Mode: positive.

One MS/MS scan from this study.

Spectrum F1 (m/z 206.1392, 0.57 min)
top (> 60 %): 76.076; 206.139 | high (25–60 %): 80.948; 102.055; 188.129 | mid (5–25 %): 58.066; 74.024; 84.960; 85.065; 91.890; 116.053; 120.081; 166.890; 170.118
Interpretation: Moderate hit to Dexpanthenol, CC(C)(CO)C(O)C(=O)NCCCO; C9H19NO4 as [M+H]+. The formula is firmer than the structure.
Fragment ions: 58.066 C3H8N+; 74.024 C2H4NO2+; 76.076 C3H10NO+; 85.065 C5H9O+; 102.055 C4H8NO2+; 170.118 C9H16NO2+; 188.129 C9H18NO3+; 206.139 C9H20NO4+ (precursor)
